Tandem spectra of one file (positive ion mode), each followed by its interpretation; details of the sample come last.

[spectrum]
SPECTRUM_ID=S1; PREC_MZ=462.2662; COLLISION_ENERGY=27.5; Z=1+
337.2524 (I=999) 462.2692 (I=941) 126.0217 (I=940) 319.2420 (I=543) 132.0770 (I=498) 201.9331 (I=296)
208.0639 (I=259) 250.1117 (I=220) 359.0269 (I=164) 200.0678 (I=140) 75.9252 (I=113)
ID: Main product ions: 337.2524 C24H33O+, 319.2420 C24H31+, 126.0217 C2H8NO3S+. Composition C26H40NO4S+; not identified further. Likely class: Steroids and steroid derivatives. RT = 2.2 min

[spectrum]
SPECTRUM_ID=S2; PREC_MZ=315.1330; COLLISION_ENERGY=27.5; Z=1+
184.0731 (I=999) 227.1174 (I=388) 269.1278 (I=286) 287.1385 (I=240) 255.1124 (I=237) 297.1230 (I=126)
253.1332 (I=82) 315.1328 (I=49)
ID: Formula C17H18N2O4 ([M+H]+), rings plus double bonds: 10. No structure assigned. RT = 2.3 min

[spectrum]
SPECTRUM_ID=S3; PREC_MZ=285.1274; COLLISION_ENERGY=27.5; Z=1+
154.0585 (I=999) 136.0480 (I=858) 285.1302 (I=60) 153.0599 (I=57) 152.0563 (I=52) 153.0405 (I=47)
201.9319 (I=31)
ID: Composition C8H18N6NaO4+; not identified further. This ion alone may not settle the call. RT = 2.3 min

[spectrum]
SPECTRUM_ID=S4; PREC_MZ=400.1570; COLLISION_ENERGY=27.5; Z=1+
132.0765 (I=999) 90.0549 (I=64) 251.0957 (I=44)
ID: Unknown. RT = 2.3 min

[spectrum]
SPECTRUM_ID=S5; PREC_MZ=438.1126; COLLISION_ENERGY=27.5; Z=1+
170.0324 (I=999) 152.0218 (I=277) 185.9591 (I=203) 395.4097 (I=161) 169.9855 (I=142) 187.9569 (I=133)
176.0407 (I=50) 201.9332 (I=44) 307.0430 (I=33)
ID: No confident match or formula. RT = 2.4 min

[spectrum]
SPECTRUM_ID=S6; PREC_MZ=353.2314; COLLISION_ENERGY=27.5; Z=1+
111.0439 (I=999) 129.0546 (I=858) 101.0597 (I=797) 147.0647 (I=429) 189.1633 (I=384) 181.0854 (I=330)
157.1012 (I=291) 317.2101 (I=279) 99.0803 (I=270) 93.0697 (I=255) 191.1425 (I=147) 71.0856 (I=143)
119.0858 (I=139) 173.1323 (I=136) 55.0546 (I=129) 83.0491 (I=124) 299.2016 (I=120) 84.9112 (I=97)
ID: Main product ions: 189.1633 C14H21+, 181.0854 C10H13O3+, 147.0647 C6H11O4+, 129.0546 C6H9O3+, 111.0439 C6H7O2+, 101.0597 C5H9O2+. Composition C20H33O5+; not identified further. RT = 2.4 min

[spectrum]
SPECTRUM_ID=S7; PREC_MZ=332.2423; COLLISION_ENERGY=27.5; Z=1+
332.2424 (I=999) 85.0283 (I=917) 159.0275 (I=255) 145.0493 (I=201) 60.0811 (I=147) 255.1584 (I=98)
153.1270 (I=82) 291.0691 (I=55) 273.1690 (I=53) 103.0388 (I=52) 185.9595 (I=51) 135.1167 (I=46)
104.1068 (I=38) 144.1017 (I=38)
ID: Fragments are those of a acylcarnitine. Mass fits CAR 10:0;O, C17H33NO5, as [M+H]+. Only the carbons, unsaturation and extra oxygens of the chain are known. RT = 2.4 min

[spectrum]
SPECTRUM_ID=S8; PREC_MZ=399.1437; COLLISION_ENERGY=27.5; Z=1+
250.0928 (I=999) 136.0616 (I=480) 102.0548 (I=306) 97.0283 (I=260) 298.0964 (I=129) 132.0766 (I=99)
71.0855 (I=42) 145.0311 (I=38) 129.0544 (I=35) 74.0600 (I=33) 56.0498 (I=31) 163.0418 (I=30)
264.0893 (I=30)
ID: Fragments: 250.0928 C10H12N5O3+, 136.0616 C5H6N5+. Putatively S-adenosyl-L-methionine (C15H22N6O5S, [M+H]+): C1(O)C(O)C(C[S+](C)CCC(N)C(=O)[O-])OC1n1cnc2c(N)ncnc21 No standard was run, so an isomer is possible. Class: Nucleosides, nucleotides, and analogues / 5-deoxyribonucleosides. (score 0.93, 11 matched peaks). RT = 2.5 min

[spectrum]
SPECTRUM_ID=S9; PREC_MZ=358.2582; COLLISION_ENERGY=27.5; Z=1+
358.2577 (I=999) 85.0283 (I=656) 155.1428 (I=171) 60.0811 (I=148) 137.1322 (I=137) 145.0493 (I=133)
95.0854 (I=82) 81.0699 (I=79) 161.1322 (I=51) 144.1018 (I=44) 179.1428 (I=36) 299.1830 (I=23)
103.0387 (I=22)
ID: [M+H]+ of CAR 12:1;O, C19H35NO5 (rule-based lipid annotation). The places of the oxygens and of any double bond are not determined. RT = 2.5 min

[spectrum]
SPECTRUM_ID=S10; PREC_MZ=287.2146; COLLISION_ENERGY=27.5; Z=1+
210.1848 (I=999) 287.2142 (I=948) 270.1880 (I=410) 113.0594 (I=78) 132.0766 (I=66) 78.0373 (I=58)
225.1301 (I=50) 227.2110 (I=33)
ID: Assigned ions: 270.1880 C15H28NOS+, 210.1848 C13H24NO+, 78.0373 C2H8NS+. Best ion formula, uncertain: C15H31N2OS+. RT = 2.6 min

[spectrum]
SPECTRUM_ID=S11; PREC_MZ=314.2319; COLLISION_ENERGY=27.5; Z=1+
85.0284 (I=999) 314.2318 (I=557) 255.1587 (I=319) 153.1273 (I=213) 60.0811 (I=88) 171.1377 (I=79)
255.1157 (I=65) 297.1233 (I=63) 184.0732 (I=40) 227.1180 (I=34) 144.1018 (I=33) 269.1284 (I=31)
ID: Level 3: CAR 10:1 | C17H31NO4 | [M+H]+. Double-bond position and branching are not determined. RT = 2.6 min

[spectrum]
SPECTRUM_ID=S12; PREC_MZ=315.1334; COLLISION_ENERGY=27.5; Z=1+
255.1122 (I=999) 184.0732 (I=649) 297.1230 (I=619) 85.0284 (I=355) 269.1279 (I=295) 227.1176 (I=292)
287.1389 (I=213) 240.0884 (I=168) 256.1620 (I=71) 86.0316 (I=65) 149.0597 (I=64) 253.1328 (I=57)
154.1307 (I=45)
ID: Formula only (level 4): C17H18N2O4, [M+H]+. RT = 2.6 min

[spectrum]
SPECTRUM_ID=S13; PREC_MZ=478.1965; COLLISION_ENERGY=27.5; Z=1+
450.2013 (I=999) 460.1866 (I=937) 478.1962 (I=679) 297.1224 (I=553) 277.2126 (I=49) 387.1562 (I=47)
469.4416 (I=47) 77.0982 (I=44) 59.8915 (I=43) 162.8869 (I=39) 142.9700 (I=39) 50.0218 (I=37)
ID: Composition C26H28N3O6+; not identified further. RT = 2.7 min

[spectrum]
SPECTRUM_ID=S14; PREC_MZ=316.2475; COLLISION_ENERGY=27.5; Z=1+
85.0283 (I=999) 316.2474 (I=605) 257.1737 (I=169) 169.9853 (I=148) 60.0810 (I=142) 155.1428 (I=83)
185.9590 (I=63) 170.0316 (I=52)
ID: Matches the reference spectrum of CAR 10:0: C17H33NO4, ion [M+H]+. Belongs to acylcarnitine. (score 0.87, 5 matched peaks). RT = 2.8 min

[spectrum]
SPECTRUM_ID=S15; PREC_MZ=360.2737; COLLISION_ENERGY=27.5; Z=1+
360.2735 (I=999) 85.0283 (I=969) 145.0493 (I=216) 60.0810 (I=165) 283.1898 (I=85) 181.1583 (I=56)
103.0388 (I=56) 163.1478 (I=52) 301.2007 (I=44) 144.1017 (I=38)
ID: Fragments are those of a acylcarnitine. Mass fits CAR 12:0;O, C19H37NO5, as [M+H]+. Only the carbons, unsaturation and extra oxygens of the chain are known. RT = 2.8 min

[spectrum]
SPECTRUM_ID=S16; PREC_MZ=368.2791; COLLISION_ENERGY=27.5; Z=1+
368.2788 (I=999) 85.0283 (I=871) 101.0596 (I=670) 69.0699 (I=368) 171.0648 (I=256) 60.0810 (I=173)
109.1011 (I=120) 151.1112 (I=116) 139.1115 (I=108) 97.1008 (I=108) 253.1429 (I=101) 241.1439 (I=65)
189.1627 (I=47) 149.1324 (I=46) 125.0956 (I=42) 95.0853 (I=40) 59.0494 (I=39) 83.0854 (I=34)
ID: Composition C21H38NO4+; not identified further. RT = 2.9 min

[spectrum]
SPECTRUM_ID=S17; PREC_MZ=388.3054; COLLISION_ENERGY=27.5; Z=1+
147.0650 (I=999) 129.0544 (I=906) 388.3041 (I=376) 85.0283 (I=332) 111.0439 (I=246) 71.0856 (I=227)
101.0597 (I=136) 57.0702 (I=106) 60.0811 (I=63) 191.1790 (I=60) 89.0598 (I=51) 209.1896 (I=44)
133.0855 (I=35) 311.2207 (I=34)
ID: Composition C21H42NO5+; not identified further. RT = 3.0 min

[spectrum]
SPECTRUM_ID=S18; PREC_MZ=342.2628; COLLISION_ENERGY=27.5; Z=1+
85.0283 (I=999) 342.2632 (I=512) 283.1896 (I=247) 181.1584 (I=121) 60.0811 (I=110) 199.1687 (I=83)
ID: acylcarnitine; CAR 12:1; C19H35NO4; [M+H]+. RT = 3.2 min

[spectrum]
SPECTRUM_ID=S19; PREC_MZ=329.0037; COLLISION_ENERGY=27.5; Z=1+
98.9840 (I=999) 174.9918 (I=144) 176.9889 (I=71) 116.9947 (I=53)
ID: Assigned ions: 176.9889 C6H6KN2S+, 116.9947 C2H6KO3+, 98.9840 C2H4KO2+. Likely formula C10H14N2O4S2 ([M+K]+, ion C10H14KN2O4S2+). Likely class: Benzene and substituted derivatives. RT = 3.2 min

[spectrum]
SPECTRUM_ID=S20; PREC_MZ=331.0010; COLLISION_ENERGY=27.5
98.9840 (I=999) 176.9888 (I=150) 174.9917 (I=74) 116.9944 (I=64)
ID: No annotation. RT = 3.3 min

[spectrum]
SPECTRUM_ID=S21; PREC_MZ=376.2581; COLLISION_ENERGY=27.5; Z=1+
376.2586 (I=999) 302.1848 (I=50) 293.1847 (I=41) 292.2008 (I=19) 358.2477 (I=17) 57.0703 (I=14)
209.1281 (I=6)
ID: Composition C21H34N3O3+; not identified further. Likely class: Benzene and substituted derivatives. RT = 3.3 min

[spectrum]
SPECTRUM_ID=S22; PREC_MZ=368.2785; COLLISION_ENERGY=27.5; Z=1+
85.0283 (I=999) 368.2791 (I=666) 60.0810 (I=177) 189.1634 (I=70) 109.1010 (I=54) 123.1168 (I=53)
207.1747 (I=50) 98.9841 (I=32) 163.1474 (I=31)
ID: Main product ions: 207.1747 C14H23O+, 189.1634 C14H21+, 123.1168 C9H15+, 109.1010 C8H13+, 85.0283 C4H5O2+, 60.0810 C3H10N+. Composition C21H38NO4+; not identified further. Likely class: Fatty Acyls. RT = 3.4 min

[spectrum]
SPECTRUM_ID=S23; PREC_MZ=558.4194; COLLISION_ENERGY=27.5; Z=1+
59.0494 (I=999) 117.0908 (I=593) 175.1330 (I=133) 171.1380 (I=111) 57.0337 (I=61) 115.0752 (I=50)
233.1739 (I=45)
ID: [M+NH4]+ of C27H56O10: PPG (9), CC(O)COC(C)COC(C)COC(C)COC(C)COC(C)COC(C)COC(C)COC(C)CO. Likely class: Organooxygen compounds. RT = 3.4 min.
Chance of each structure for C27H56O10 [M+NH4]+: PPG (9), CC(O)COC(C)COC(C)COC(C)COC(C)COC(C)COC(C)COC(C)COC(C)CO, p=97%; none of these, p=3%

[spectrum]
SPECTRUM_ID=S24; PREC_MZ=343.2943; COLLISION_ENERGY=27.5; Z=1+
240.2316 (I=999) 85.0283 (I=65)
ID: Assigned ions: 240.2316 C15H30NO+, 85.0283 C4H5O2+. Composition C19H39N2O3+; not identified further. Likely class: Carboxylic acids and derivatives. RT = 3.5 min

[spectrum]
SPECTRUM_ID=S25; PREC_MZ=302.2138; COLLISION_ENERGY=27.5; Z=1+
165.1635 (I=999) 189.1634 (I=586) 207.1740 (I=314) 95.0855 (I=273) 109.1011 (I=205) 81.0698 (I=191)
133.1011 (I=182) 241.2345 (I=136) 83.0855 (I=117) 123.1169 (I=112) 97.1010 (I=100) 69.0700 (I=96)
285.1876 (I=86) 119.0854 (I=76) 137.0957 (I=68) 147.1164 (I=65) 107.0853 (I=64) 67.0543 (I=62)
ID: Best ion formula, uncertain: C16H32NO2S+. RT = 3.6 min

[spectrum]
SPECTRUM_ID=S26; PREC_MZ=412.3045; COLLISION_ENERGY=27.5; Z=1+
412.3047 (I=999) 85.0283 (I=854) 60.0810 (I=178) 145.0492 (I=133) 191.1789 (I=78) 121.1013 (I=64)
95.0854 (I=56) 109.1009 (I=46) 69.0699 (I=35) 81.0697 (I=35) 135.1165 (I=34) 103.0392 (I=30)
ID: Assigned ions: 191.1789 C14H23+, 145.0492 C6H9O4+, 85.0283 C4H5O2+, 60.0810 C3H10N+. Level 3: CAR 16:2;O | C23H41NO5 | [M+H]+. RT = 3.6 min

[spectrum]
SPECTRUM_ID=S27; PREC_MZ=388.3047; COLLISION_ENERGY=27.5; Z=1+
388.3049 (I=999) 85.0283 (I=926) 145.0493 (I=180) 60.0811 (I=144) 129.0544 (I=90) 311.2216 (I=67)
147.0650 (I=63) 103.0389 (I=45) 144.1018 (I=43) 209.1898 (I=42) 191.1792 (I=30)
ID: [M+H]+ of CAR 14:0;O, C21H41NO5 (rule-based lipid annotation). RT = 3.7 min

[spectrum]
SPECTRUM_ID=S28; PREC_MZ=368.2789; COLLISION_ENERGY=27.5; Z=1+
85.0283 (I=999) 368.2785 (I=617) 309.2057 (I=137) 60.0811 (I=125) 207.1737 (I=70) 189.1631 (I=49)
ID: Fragments: 309.2057 C18H29O4+, 207.1737 C14H23O+, 189.1631 C14H21+, 85.0283 C4H5O2+, 60.0811 C3H10N+. acylcarnitine; CAR 14:2; C21H37NO4; [M+H]+. Double-bond position and branching are not determined. RT = 3.7 min

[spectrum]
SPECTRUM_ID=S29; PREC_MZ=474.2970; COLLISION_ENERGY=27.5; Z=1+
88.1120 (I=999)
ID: Unassigned. RT = 3.8 min

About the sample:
MS platform: Thermo Q Exactive Orbitrap
Sample: method: positive mode; run type: pooled QC; genotype: CHCHD10 S55L Het; material: Heart; sample source: Heart; treatment: High Fat Diet
Study: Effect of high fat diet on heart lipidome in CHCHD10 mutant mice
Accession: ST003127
